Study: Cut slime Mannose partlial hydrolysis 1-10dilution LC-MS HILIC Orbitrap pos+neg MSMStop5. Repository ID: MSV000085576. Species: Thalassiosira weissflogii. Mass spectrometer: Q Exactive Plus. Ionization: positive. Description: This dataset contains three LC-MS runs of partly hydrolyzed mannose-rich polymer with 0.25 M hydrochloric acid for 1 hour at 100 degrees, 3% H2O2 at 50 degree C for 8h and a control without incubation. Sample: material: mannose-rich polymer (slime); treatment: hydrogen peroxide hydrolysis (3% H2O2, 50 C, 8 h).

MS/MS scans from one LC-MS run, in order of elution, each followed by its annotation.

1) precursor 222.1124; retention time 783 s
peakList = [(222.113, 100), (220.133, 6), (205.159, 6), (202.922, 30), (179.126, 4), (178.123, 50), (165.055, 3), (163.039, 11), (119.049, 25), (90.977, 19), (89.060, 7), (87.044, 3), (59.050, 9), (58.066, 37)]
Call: The ion is C12H16NO3+. (p = 1.00).
Annotated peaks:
  m/z 222.113 C12H16NO3+ (precursor)
  m/z 178.123 C11H16NO+ (CO2 lost)
  m/z 165.055 C9H9O3+ (C3H7N lost)
  m/z 163.039 C9H7O3+ (C3H9N lost)
  m/z 119.049 C8H7O+
  m/z 87.044 C4H7O2+
  m/z 59.050 C3H7O+
  m/z 58.066 C3H8N+
Ranked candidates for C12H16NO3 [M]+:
  C[N+](C)(C)CC(=O)c1ccc(C(=O)O)cc1 (in silico): 0.09
  C[N+](C)(C)C(C(=O)O)C(=O)c1ccccc1 (in silico): 0.07
  not listed: 0.84

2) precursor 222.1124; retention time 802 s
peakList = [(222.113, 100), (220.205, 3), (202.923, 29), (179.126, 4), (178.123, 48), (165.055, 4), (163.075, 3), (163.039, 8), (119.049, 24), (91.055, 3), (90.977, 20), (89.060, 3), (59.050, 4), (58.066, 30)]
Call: The ion is C12H16NO3+. (p = 1.00).
Annotated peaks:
  m/z 222.113 C12H16NO3+ (precursor)
  m/z 178.123 C11H16NO+ (CO2 lost)
  m/z 165.055 C9H9O3+ (C3H7N lost)
  m/z 163.075 C10H11O2+ (C2H5NO lost)
  m/z 163.039 C9H7O3+ (C3H9N lost)
  m/z 119.049 C8H7O+
  m/z 91.055 C7H7+
  m/z 59.050 C3H7O+
  m/z 58.066 C3H8N+
Ranked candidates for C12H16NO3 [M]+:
  C[N+](C)(C)CC(=O)c1ccc(C(=O)O)cc1 (in silico): 0.09
  C[N+](C)(C)C(C(=O)O)C(=O)c1ccccc1 (in silico): 0.07
  not listed: 0.84

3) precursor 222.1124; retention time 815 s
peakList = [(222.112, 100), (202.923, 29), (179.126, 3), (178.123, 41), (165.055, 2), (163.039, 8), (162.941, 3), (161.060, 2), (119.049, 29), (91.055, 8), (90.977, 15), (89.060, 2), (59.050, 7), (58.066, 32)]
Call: The ion is C12H16NO3+. (p = 1.00).
Annotated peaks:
  m/z 222.112 C12H16NO3+ (precursor)
  m/z 178.123 C11H16NO+ (CO2 lost)
  m/z 165.055 C9H9O3+ (C3H7N lost)
  m/z 163.039 C9H7O3+ (C3H9N lost)
  m/z 161.060 C10H9O2+ (C2H7NO lost)
  m/z 119.049 C8H7O+
  m/z 91.055 C7H7+
  m/z 59.050 C3H7O+
  m/z 58.066 C3H8N+
Ranked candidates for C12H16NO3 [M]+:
  C[N+](C)(C)CC(=O)c1ccc(C(=O)O)cc1 (in silico): 0.09
  C[N+](C)(C)C(C(=O)O)C(=O)c1ccccc1 (in silico): 0.07
  not listed: 0.84

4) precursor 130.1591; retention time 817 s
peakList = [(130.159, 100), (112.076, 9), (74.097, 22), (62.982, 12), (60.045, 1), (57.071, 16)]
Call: The ion is C8H20N+. Likely class: Organonitrogen compounds. (p = 1.00).
Annotated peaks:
  m/z 130.159 C8H20N+ (precursor)
  m/z 74.097 C4H12N+ (C4H8 lost)
  m/z 57.071 C4H9+ (C4H11N lost)

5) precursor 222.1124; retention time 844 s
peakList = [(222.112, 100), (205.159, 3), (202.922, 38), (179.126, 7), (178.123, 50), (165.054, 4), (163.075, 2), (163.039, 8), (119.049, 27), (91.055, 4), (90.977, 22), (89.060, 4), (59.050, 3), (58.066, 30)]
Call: The ion is C12H16NO3+. (p = 1.00).
Annotated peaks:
  m/z 222.112 C12H16NO3+ (precursor)
  m/z 178.123 C11H16NO+ (CO2 lost)
  m/z 165.054 C9H9O3+ (C3H7N lost)
  m/z 163.075 C10H11O2+ (C2H5NO lost)
  m/z 163.039 C9H7O3+ (C3H9N lost)
  m/z 119.049 C8H7O+
  m/z 91.055 C7H7+
  m/z 59.050 C3H7O+
  m/z 58.066 C3H8N+
Ranked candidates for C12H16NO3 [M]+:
  C[N+](C)(C)CC(=O)c1ccc(C(=O)O)cc1 (in silico): 0.09
  C[N+](C)(C)C(C(=O)O)C(=O)c1ccccc1 (in silico): 0.07
  not listed: 0.84

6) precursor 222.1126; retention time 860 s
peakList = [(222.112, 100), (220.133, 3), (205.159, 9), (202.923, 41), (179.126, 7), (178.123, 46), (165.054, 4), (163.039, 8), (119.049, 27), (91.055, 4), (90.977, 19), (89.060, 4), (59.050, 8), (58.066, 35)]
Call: The ion is C12H16NO3+. (p = 1.00).
Annotated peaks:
  m/z 222.112 C12H16NO3+ (precursor)
  m/z 178.123 C11H16NO+ (CO2 lost)
  m/z 165.054 C9H9O3+ (C3H7N lost)
  m/z 163.039 C9H7O3+ (C3H9N lost)
  m/z 119.049 C8H7O+
  m/z 91.055 C7H7+
  m/z 59.050 C3H7O+
  m/z 58.066 C3H8N+
Ranked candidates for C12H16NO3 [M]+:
  C[N+](C)(C)CC(=O)c1ccc(C(=O)O)cc1 (in silico): 0.09
  C[N+](C)(C)C(C(=O)O)C(=O)c1ccccc1 (in silico): 0.07
  not listed: 0.84

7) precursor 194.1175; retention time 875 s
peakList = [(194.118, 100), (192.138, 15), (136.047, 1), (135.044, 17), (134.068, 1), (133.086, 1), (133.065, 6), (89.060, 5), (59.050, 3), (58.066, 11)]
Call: Likely formula C11H15NO2 ([M+H]+, ion C11H16NO2+). (p = 0.95).
Annotated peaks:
  m/z 194.118 C11H16NO2+ (precursor)
  m/z 135.044 C8H7O2+ (C3H9N lost)
  m/z 133.065 C9H9O+ (C2H7NO lost)
  m/z 59.050 C3H7O+
  m/z 58.066 C3H8N+
Ranked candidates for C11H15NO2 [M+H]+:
  3,4-Methylenedioxy-N-methylamphetamine (MDMA), CNC(C)Cc1ccc2c(c1)OCO2: 0.26
  1,3-Benzodioxolylbutanamine, CCC(N)Cc1ccc2c(c1)OCO2: 0.05
  not listed: 0.69

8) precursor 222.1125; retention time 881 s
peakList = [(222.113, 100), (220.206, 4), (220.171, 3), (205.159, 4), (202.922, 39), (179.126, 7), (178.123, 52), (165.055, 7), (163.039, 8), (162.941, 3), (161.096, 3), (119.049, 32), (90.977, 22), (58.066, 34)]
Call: The ion is C12H16NO3+. (p = 1.00).
Annotated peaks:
  m/z 222.113 C12H16NO3+ (precursor)
  m/z 178.123 C11H16NO+ (CO2 lost)
  m/z 165.055 C9H9O3+ (C3H7N lost)
  m/z 163.039 C9H7O3+ (C3H9N lost)
  m/z 161.096 C11H13O+ (CH3NO2 lost)
  m/z 119.049 C8H7O+
  m/z 58.066 C3H8N+
Ranked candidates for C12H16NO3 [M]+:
  C[N+](C)(C)CC(=O)c1ccc(C(=O)O)cc1 (in silico): 0.09
  C[N+](C)(C)C(C(=O)O)C(=O)c1ccccc1 (in silico): 0.07
  not listed: 0.84

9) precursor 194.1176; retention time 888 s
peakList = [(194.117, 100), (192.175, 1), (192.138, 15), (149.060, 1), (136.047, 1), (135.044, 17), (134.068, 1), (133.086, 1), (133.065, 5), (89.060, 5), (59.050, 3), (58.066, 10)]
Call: Likely formula C11H15NO2 ([M+H]+, ion C11H16NO2+). (p = 0.95).
Annotated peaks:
  m/z 194.117 C11H16NO2+ (precursor)
  m/z 149.060 C9H9O2+ (C2H7N lost)
  m/z 135.044 C8H7O2+ (C3H9N lost)
  m/z 133.065 C9H9O+ (C2H7NO lost)
  m/z 59.050 C3H7O+
  m/z 58.066 C3H8N+
Ranked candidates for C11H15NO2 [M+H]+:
  3,4-Methylenedioxy-N-methylamphetamine (MDMA), CNC(C)Cc1ccc2c(c1)OCO2: 0.18
  1,3-Benzodioxolylbutanamine, CCC(N)Cc1ccc2c(c1)OCO2: 0.04
  not listed: 0.78

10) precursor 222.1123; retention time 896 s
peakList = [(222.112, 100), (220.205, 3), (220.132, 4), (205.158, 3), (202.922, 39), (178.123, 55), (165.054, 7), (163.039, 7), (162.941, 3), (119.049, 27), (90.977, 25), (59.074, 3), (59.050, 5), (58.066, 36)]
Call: The ion is C12H16NO3+. (p = 1.00).
Annotated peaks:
  m/z 222.112 C12H16NO3+ (precursor)
  m/z 178.123 C11H16NO+ (CO2 lost)
  m/z 165.054 C9H9O3+ (C3H7N lost)
  m/z 163.039 C9H7O3+ (C3H9N lost)
  m/z 119.049 C8H7O+
  m/z 59.050 C3H7O+
  m/z 58.066 C3H8N+
Ranked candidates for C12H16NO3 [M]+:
  C[N+](C)(C)CC(=O)c1ccc(C(=O)O)cc1 (in silico): 0.09
  C[N+](C)(C)C(C(=O)O)C(=O)c1ccccc1 (in silico): 0.07
  not listed: 0.84

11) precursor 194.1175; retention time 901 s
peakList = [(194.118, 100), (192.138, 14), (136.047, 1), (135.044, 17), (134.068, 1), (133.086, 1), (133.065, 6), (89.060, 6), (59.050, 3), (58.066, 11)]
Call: Likely formula C11H15NO2 ([M+H]+, ion C11H16NO2+). (p = 0.95).
Annotated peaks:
  m/z 194.118 C11H16NO2+ (precursor)
  m/z 135.044 C8H7O2+ (C3H9N lost)
  m/z 133.065 C9H9O+ (C2H7NO lost)
  m/z 59.050 C3H7O+
  m/z 58.066 C3H8N+
Ranked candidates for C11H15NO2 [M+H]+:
  3,4-Methylenedioxy-N-methylamphetamine (MDMA), CNC(C)Cc1ccc2c(c1)OCO2: 0.26
  1,3-Benzodioxolylbutanamine, CCC(N)Cc1ccc2c(c1)OCO2: 0.05
  not listed: 0.69

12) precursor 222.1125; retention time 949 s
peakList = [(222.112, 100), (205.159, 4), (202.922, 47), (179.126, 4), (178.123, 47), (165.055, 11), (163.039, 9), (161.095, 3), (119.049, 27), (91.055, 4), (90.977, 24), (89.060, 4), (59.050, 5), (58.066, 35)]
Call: The ion is C12H16NO3+. (p = 1.00).
Annotated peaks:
  m/z 222.112 C12H16NO3+ (precursor)
  m/z 178.123 C11H16NO+ (CO2 lost)
  m/z 165.055 C9H9O3+ (C3H7N lost)
  m/z 163.039 C9H7O3+ (C3H9N lost)
  m/z 161.095 C11H13O+ (CH3NO2 lost)
  m/z 119.049 C8H7O+
  m/z 91.055 C7H7+
  m/z 59.050 C3H7O+
  m/z 58.066 C3H8N+
Ranked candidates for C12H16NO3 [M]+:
  C[N+](C)(C)CC(=O)c1ccc(C(=O)O)cc1 (in silico): 0.09
  C[N+](C)(C)C(C(=O)O)C(=O)c1ccccc1 (in silico): 0.07
  not listed: 0.84

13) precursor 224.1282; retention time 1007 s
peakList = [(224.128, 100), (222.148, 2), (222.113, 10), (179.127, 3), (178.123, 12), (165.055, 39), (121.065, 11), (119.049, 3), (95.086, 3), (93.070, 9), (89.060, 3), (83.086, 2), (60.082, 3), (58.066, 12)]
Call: The ion is C12H18NO3+. (p = 1.00).
Annotated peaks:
  m/z 224.128 C12H18NO3+ (precursor)
  m/z 178.123 C11H16NO+ (CH2O2 lost)
  m/z 165.055 C9H9O3+ (C3H9N lost)
  m/z 121.065 C8H9O+
  m/z 119.049 C8H7O+
  m/z 95.086 C7H11+
  m/z 93.070 C7H9+
  m/z 83.086 C6H11+
  m/z 60.082 C3H10N+
  m/z 58.066 C3H8N+

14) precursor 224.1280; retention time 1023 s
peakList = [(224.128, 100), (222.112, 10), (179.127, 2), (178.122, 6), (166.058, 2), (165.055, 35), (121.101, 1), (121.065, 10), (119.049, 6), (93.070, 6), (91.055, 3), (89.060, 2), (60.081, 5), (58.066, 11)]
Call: The ion is C12H18NO3+. (p = 0.96).
Annotated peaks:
  m/z 224.128 C12H18NO3+ (precursor)
  m/z 178.122 C11H16NO+ (CH2O2 lost)
  m/z 165.055 C9H9O3+ (C3H9N lost)
  m/z 121.065 C8H9O+
  m/z 119.049 C8H7O+
  m/z 93.070 C7H9+
  m/z 91.055 C7H7+
  m/z 60.081 C3H10N+
  m/z 58.066 C3H8N+

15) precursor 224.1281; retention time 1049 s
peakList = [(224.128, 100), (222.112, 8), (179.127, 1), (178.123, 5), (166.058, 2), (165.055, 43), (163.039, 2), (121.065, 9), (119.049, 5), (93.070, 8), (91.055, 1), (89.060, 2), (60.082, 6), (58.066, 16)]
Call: The ion is C12H18NO3+. (p = 0.99).
Annotated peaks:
  m/z 224.128 C12H18NO3+ (precursor)
  m/z 178.123 C11H16NO+ (CH2O2 lost)
  m/z 165.055 C9H9O3+ (C3H9N lost)
  m/z 121.065 C8H9O+
  m/z 119.049 C8H7O+
  m/z 93.070 C7H9+
  m/z 60.082 C3H10N+
  m/z 58.066 C3H8N+

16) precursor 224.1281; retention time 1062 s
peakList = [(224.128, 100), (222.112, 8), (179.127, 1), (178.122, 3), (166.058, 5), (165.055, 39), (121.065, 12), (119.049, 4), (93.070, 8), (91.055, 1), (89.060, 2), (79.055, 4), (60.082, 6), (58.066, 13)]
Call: The ion is C12H18NO3+. (p = 0.99).
Annotated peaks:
  m/z 224.128 C12H18NO3+ (precursor)
  m/z 178.122 C11H16NO+ (CH2O2 lost)
  m/z 165.055 C9H9O3+ (C3H9N lost)
  m/z 121.065 C8H9O+
  m/z 119.049 C8H7O+
  m/z 93.070 C7H9+
  m/z 79.055 C6H7+
  m/z 60.082 C3H10N+
  m/z 58.066 C3H8N+

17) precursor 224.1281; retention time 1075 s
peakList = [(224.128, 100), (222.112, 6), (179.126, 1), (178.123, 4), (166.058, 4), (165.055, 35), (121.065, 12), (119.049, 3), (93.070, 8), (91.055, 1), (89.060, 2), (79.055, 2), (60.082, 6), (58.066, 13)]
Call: The ion is C12H18NO3+. (p = 0.99).
Annotated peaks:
  m/z 224.128 C12H18NO3+ (precursor)
  m/z 178.123 C11H16NO+ (CH2O2 lost)
  m/z 165.055 C9H9O3+ (C3H9N lost)
  m/z 121.065 C8H9O+
  m/z 119.049 C8H7O+
  m/z 93.070 C7H9+
  m/z 79.055 C6H7+
  m/z 60.082 C3H10N+
  m/z 58.066 C3H8N+

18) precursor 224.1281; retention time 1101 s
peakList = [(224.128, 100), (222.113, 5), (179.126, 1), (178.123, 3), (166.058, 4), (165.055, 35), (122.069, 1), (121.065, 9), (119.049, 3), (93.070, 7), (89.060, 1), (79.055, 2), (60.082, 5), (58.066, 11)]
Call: The ion is C12H18NO3+. (p = 0.99).
Annotated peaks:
  m/z 224.128 C12H18NO3+ (precursor)
  m/z 178.123 C11H16NO+ (CH2O2 lost)
  m/z 165.055 C9H9O3+ (C3H9N lost)
  m/z 121.065 C8H9O+
  m/z 119.049 C8H7O+
  m/z 93.070 C7H9+
  m/z 79.055 C6H7+
  m/z 60.082 C3H10N+
  m/z 58.066 C3H8N+

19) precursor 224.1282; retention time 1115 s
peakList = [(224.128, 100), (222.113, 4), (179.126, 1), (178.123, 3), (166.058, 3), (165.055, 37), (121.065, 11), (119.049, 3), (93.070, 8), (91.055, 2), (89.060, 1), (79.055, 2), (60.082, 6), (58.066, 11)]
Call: The ion is C12H18NO3+. (p = 0.99).
Annotated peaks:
  m/z 224.128 C12H18NO3+ (precursor)
  m/z 178.123 C11H16NO+ (CH2O2 lost)
  m/z 165.055 C9H9O3+ (C3H9N lost)
  m/z 121.065 C8H9O+
  m/z 119.049 C8H7O+
  m/z 93.070 C7H9+
  m/z 91.055 C7H7+
  m/z 79.055 C6H7+
  m/z 60.082 C3H10N+
  m/z 58.066 C3H8N+

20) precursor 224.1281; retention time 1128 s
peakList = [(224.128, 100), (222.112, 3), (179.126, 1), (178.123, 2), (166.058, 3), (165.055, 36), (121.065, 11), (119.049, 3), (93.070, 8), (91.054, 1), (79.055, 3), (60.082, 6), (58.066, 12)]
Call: The ion is C12H18NO3+. (p = 0.99).
Annotated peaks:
  m/z 224.128 C12H18NO3+ (precursor)
  m/z 178.123 C11H16NO+ (CH2O2 lost)
  m/z 165.055 C9H9O3+ (C3H9N lost)
  m/z 121.065 C8H9O+
  m/z 119.049 C8H7O+
  m/z 93.070 C7H9+
  m/z 79.055 C6H7+
  m/z 60.082 C3H10N+
  m/z 58.066 C3H8N+

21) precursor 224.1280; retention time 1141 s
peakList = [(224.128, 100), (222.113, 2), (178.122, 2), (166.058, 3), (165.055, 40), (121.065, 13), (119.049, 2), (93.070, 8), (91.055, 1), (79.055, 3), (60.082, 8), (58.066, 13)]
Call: The ion is C12H18NO3+. (p = 0.99).
Annotated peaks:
  m/z 224.128 C12H18NO3+ (precursor)
  m/z 178.122 C11H16NO+ (CH2O2 lost)
  m/z 165.055 C9H9O3+ (C3H9N lost)
  m/z 121.065 C8H9O+
  m/z 119.049 C8H7O+
  m/z 93.070 C7H9+
  m/z 79.055 C6H7+
  m/z 60.082 C3H10N+
  m/z 58.066 C3H8N+

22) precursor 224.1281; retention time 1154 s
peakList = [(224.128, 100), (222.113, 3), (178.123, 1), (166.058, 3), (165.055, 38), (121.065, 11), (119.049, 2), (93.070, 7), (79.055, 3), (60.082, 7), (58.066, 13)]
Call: The ion is C12H18NO3+. (p = 0.99).
Annotated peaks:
  m/z 224.128 C12H18NO3+ (precursor)
  m/z 165.055 C9H9O3+ (C3H9N lost)
  m/z 121.065 C8H9O+
  m/z 119.049 C8H7O+
  m/z 93.070 C7H9+
  m/z 79.055 C6H7+
  m/z 60.082 C3H10N+
  m/z 58.066 C3H8N+

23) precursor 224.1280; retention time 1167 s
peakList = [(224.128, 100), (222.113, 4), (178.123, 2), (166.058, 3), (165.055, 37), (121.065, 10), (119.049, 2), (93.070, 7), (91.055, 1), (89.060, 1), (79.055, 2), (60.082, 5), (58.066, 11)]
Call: The ion is C12H18NO3+. (p = 0.99).
Annotated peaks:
  m/z 224.128 C12H18NO3+ (precursor)
  m/z 178.123 C11H16NO+ (CH2O2 lost)
  m/z 165.055 C9H9O3+ (C3H9N lost)
  m/z 121.065 C8H9O+
  m/z 119.049 C8H7O+
  m/z 93.070 C7H9+
  m/z 79.055 C6H7+
  m/z 60.082 C3H10N+
  m/z 58.066 C3H8N+

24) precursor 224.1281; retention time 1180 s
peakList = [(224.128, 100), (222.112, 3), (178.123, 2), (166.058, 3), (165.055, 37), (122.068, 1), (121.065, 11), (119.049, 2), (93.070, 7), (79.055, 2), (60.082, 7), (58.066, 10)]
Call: The ion is C12H18NO3+. (p = 0.99).
Annotated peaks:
  m/z 224.128 C12H18NO3+ (precursor)
  m/z 178.123 C11H16NO+ (CH2O2 lost)
  m/z 165.055 C9H9O3+ (C3H9N lost)
  m/z 121.065 C8H9O+
  m/z 119.049 C8H7O+
  m/z 93.070 C7H9+
  m/z 79.055 C6H7+
  m/z 60.082 C3H10N+
  m/z 58.066 C3H8N+

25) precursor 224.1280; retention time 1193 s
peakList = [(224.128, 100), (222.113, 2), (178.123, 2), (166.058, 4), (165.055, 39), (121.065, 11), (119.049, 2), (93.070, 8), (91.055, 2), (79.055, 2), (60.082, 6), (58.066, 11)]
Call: The ion is C12H18NO3+. (p = 0.99).
Annotated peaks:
  m/z 224.128 C12H18NO3+ (precursor)
  m/z 178.123 C11H16NO+ (CH2O2 lost)
  m/z 165.055 C9H9O3+ (C3H9N lost)
  m/z 121.065 C8H9O+
  m/z 119.049 C8H7O+
  m/z 93.070 C7H9+
  m/z 91.055 C7H7+
  m/z 79.055 C6H7+
  m/z 60.082 C3H10N+
  m/z 58.066 C3H8N+

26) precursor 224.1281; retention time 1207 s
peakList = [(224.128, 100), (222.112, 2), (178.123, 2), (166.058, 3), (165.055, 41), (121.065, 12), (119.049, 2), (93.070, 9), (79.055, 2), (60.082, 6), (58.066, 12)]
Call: The ion is C12H18NO3+. (p = 0.99).
Annotated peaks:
  m/z 224.128 C12H18NO3+ (precursor)
  m/z 178.123 C11H16NO+ (CH2O2 lost)
  m/z 165.055 C9H9O3+ (C3H9N lost)
  m/z 121.065 C8H9O+
  m/z 119.049 C8H7O+
  m/z 93.070 C7H9+
  m/z 79.055 C6H7+
  m/z 60.082 C3H10N+
  m/z 58.066 C3H8N+

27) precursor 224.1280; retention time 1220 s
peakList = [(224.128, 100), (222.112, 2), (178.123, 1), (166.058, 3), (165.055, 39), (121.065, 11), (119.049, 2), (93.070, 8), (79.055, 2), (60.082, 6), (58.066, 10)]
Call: The ion is C12H18NO3+. (p = 0.99).
Annotated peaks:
  m/z 224.128 C12H18NO3+ (precursor)
  m/z 165.055 C9H9O3+ (C3H9N lost)
  m/z 121.065 C8H9O+
  m/z 119.049 C8H7O+
  m/z 93.070 C7H9+
  m/z 79.055 C6H7+
  m/z 60.082 C3H10N+
  m/z 58.066 C3H8N+

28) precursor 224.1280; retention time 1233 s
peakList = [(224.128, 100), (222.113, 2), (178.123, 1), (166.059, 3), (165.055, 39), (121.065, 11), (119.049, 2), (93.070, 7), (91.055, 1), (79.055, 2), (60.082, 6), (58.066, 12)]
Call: The ion is C12H18NO3+. (p = 0.99).
Annotated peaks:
  m/z 224.128 C12H18NO3+ (precursor)
  m/z 165.055 C9H9O3+ (C3H9N lost)
  m/z 121.065 C8H9O+
  m/z 119.049 C8H7O+
  m/z 93.070 C7H9+
  m/z 79.055 C6H7+
  m/z 60.082 C3H10N+
  m/z 58.066 C3H8N+

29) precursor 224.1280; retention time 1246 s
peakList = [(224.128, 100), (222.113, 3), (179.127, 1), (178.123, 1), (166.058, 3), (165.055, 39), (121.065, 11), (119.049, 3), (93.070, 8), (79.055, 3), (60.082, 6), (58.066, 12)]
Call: The ion is C12H18NO3+. (p = 0.99).
Annotated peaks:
  m/z 224.128 C12H18NO3+ (precursor)
  m/z 165.055 C9H9O3+ (C3H9N lost)
  m/z 121.065 C8H9O+
  m/z 119.049 C8H7O+
  m/z 93.070 C7H9+
  m/z 79.055 C6H7+
  m/z 60.082 C3H10N+
  m/z 58.066 C3H8N+

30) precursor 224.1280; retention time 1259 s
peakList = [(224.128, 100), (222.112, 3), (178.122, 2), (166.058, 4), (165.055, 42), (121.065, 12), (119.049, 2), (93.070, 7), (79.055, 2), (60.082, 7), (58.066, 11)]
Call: The ion is C12H18NO3+. (p = 0.99).
Annotated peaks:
  m/z 224.128 C12H18NO3+ (precursor)
  m/z 165.055 C9H9O3+ (C3H9N lost)
  m/z 121.065 C8H9O+
  m/z 119.049 C8H7O+
  m/z 93.070 C7H9+
  m/z 79.055 C6H7+
  m/z 60.082 C3H10N+
  m/z 58.066 C3H8N+
